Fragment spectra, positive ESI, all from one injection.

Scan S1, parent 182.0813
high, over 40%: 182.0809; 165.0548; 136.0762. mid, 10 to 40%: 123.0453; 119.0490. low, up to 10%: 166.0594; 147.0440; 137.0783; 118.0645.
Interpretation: C9H11NO3, seen as [M+H]+. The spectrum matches Tyrosine, c1(CC(N)C(=O)O)ccc(O)cc1 (MSI level 2). Retention 35 s.
Annotated peaks: 119.0490 C8H7O+ (loss of CH5NO2); 136.0762 C8H10NO+ (loss of CH2O2); 147.0440 C9H7O2+ (loss of H2O + NH3); 165.0548 C9H9O3+ (loss of NH3); 182.0809 C9H12NO3+ precursor

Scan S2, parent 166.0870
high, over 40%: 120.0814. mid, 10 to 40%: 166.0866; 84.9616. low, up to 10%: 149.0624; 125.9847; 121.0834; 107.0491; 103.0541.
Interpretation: Putatively Phenylalanine (C9H11NO2, [M+H]+): NC(Cc1ccccc1)C(=O)O. Retention 58 s.
Annotated peaks: 103.0541 C8H7+ (loss of CH5NO2); 107.0491 C7H7O+ (loss of C2H5NO); 120.0814 C8H10N+ (loss of CH2O2); 166.0866 C9H12NO2+ precursor

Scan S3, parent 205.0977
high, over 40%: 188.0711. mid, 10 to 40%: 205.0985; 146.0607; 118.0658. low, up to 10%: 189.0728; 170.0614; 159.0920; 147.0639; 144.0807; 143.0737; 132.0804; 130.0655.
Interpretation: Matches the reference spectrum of Tryptophan. Formula C11H12N2O2, ion [M+H]+, structure c12ccccc1c(CC(N)C(=O)O)c[nH]2. The spectrum does not separate it from O=C(O)CNCc1c[nH]c2ccccc12. Retention 129 s.
Annotated peaks: 118.0658 C8H8N+ (loss of C3H5NO2); 130.0655 C9H8N+ (loss of C2H5NO2); 132.0804 C9H10N+ (loss of C2H3NO2); 144.0807 C10H10N+ (loss of CH3NO2); 146.0607 C9H8NO+ (loss of C2H5NO); 159.0920 C10H11N2+ (loss of CH2O2); 188.0711 C11H10NO2+ (loss of NH3); 205.0985 C11H13N2O2+ precursor

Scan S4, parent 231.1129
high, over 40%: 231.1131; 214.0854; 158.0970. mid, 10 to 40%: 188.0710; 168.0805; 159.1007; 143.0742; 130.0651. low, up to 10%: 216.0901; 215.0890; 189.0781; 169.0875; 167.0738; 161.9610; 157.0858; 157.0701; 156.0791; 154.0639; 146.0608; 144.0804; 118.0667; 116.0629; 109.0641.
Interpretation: Tentative: Tetrahydroharman-3-carboxylic acid (C13H14N2O2, [M+H]+), CC1NC(C(=O)O)Cc2c1[nH]c1ccccc21, or a close isomer. Retention 152 s.
Annotated peaks: 130.0651 C9H8N+; 154.0639 C11H8N+ (loss of C2H7NO2); 158.0970 C11H12N+ (loss of C2H3NO2); 168.0805 C12H10N+ (loss of CH5NO2); 188.0710 C11H10NO2+ (loss of C2H5N); 214.0854 C13H12NO2+ (loss of NH3); 231.1131 C13H15N2O2+ precursor

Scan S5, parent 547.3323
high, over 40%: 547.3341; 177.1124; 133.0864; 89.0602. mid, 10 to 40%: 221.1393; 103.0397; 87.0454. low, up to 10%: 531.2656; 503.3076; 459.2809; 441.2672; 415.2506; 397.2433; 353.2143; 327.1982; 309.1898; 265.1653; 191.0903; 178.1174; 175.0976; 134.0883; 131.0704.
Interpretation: The ion is C24H51O13+. Estimated probability 0.99. Retention 186 s.
Annotated peaks: 89.0602 C4H9O2+; 103.0397 C4H7O3+; 131.0704 C6H11O3+; 133.0864 C6H13O3+; 177.1124 C8H17O4+; 265.1653 C12H25O6+; 309.1898 C14H29O7+; 353.2143 C16H33O8+; 415.2506 C18H39O10+; 459.2809 C20H43O11+ (loss of C4H8O2); 503.3076 C22H47O12+ (loss of C2H4O); 547.3341 C24H51O13+ precursor

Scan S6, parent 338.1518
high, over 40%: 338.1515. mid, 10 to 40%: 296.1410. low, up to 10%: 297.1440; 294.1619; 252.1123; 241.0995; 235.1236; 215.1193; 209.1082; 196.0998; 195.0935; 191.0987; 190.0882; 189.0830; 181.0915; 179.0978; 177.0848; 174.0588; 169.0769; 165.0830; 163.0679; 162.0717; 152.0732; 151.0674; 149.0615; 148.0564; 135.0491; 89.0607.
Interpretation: The ion is C16H21FN3O4+. Estimated probability 1.00. Retention 198 s.
Annotated peaks: 148.0564 C9H7FN+; 149.0615 C6H10FO3+; 162.0717 C10H9FN+; 169.0769 C8H10FN2O+; 174.0588 C10H7FN2+•; 179.0978 C10H12FN2+; 189.0830 C11H10FN2+; 195.0935 C10H12FN2O+; 209.1082 C11H14FN2O+; 215.1193 C10H16FN2O2+; 235.1236 C13H16FN2O+; 241.0995 C14H12FN3+•; 294.1619 C15H21FN3O2+ (loss of CO2); 296.1410 C14H19FN3O3+ (loss of C2H2O); 338.1515 C16H21FN3O4+ precursor

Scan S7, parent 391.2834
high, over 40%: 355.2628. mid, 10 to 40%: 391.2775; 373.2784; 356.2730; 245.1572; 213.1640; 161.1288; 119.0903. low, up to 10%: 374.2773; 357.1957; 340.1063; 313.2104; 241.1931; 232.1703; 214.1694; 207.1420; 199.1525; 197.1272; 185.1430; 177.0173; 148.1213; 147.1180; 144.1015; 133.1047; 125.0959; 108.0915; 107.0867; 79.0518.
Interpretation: The ion is C24H39O4+. Class: Steroids and steroid derivatives. Estimated probability 1.00. Retention 287 s.
Annotated peaks: 125.0959 C8H13O+; 213.1640 C16H21+; 241.1931 C18H25+; 355.2628 C24H35O2+ (loss of 2 H2O)
Structure candidates for C24H38O4 [M+H]+, most likely first: 0.07 7alpha-hydroxy-3-oxo-5beta-cholan-24-oate, CC(CCC(=O)O)C1CCC2C3C(O)CC4CC(=O)CCC4(C)C3CCC12C; 0.05 3beta-Hydroxy-11-oxo-5beta-cholan-24-oic Acid, CC(CCC(=O)O)C1CCC2C3CCC4CC(O)CCC4(C)C3C(=O)CC12C; 0.03 3a,7k-chenodeoxy-cholic-acid, CC(CCC(=O)O)C1CCC2C3C(=O)CC4CC(O)CCC4(C)C3CCC12C; 0.85 something else

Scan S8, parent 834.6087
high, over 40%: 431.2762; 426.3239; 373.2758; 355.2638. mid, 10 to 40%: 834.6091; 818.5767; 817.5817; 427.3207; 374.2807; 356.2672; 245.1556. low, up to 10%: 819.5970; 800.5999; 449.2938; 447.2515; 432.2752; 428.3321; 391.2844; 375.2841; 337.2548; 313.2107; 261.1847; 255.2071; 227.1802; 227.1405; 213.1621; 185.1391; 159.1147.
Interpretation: The ion is C48H84NO10+. Estimated probability 0.97. Retention 288 s.
Annotated peaks: 213.1621 C16H21+; 227.1802 C17H23+; 261.1847 C17H25O2+; 355.2638 C24H35O2+; 373.2758 C27H35N+•; 391.2844 C24H39O4+; 427.3207 C28H43O3+; 428.3321 C31H42N+; 431.2762 C26H39O5+; 432.2752 C25H38NO5+; 447.2515 C29H35O4+; 817.5817 C48H81O10+ (loss of NH3); 818.5767 C47H80NO10+ (loss of CH4); 834.6091 C48H84NO10+ precursor

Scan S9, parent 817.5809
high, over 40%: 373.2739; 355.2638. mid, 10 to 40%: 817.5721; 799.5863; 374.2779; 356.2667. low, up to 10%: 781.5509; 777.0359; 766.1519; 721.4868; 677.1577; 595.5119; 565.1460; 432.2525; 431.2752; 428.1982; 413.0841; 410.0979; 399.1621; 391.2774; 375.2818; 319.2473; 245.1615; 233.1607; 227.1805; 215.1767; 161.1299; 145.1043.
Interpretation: The ion is C48H81O10+. Class: Steroids and steroid derivatives. Estimated probability 1.00. Retention 288 s.
Annotated peaks: 319.2473 C17H35O5+; 355.2638 C24H35O2+; 373.2739 C24H37O3+; 721.4868 C41H69O10+ (loss of C7H12); 817.5721 C48H81O10+ precursor
Structure candidates for C24H40O5 [2M+H]+, most likely first: 0.30 cholic acid, CC(CCC(=O)O)C1CCC2C3C(O)CC4CC(O)CCC4(C)C3CC(O)C12C; 0.70 something else

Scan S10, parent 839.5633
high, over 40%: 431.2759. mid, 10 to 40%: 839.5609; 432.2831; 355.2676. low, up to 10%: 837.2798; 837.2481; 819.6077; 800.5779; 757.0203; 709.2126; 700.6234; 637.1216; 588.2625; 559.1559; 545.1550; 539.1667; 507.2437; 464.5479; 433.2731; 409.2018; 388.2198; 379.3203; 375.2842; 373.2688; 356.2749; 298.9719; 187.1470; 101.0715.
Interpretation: The ion is C48H80NaO10+. Estimated probability 0.92. Retention 289 s.
Annotated peaks: 432.2831 C24H41NaO5+•; 839.5609 C48H80NaO10+ precursor

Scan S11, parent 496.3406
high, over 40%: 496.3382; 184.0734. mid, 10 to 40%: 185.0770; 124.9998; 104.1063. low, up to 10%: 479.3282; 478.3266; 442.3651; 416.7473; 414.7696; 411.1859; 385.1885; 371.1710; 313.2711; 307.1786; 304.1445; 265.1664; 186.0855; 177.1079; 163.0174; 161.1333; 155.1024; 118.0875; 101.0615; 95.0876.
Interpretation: Level 3: LPC 16:0 | C24H50NO7P | [M+H]+. Retention 358 s.
Annotated peaks: 104.1063 C5H14NO+; 124.9998 C2H6O4P+; 184.0734 C5H15NO4P+; 478.3266 C24H49NO6P+ (loss of H2O); 496.3382 C24H51NO7P+ precursor

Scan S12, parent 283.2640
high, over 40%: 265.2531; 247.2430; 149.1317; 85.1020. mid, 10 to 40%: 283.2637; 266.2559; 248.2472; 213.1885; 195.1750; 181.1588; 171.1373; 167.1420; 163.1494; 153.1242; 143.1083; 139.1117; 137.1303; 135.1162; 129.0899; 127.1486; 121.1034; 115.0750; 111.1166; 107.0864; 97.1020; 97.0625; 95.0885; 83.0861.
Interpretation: The ion is C18H35O2+. Estimated probability 1.00. Retention 394 s.
Annotated peaks: 83.0861 C6H11+; 111.1166 C8H15+; 115.0750 C6H11O2+; 127.1486 C9H19+; 129.0899 C7H13O2+; 135.1162 C10H15+; 139.1117 C9H15O+; 149.1317 C11H17+; 167.1420 C11H19O+; 171.1373 C10H19O2+; 181.1588 C12H21O+; 195.1750 C13H23O+ (loss of C5H12O); 247.2430 C18H31+ (loss of 2 H2O); 265.2531 C18H33O+ (loss of H2O); 283.2637 C18H35O2+ precursor

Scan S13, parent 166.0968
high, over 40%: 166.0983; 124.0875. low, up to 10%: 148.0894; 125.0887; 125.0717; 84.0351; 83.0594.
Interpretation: Likely formula C8H11N3O ([M+H]+, ion C8H12N3O+). Class: Organonitrogen compounds. Estimated probability 0.99. Retention 569 s.
Annotated peaks: 83.0594 C4H7N2+ (loss of C4H5NO); 124.0875 C6H10N3+ (loss of C2H2O); 125.0717 C6H9N2O+ (loss of C2H3N); 166.0983 C8H12N3O+ precursor
Structure candidates for C8H11N3O [M+H]+, most likely first: 0.05 N-(4,6-dimethylpyrimidin-2-yl)acetamide, CC(=O)Nc1nc(C)cc(C)n1; 0.05 N-(2,5-dimethylpyrimidin-4-yl)acetamide, CC(=O)Nc1nc(C)ncc1C (in silico); 0.90 something else

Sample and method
Organism: Homo sapiens
Mass spectrometer: maXis impact HD
Preparation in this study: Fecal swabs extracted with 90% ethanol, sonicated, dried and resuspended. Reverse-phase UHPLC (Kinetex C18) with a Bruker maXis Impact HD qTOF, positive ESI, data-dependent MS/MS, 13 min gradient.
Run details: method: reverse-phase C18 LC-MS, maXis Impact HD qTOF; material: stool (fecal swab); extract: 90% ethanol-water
Data set: American Gut Phase 1 - Metabolomics
Repository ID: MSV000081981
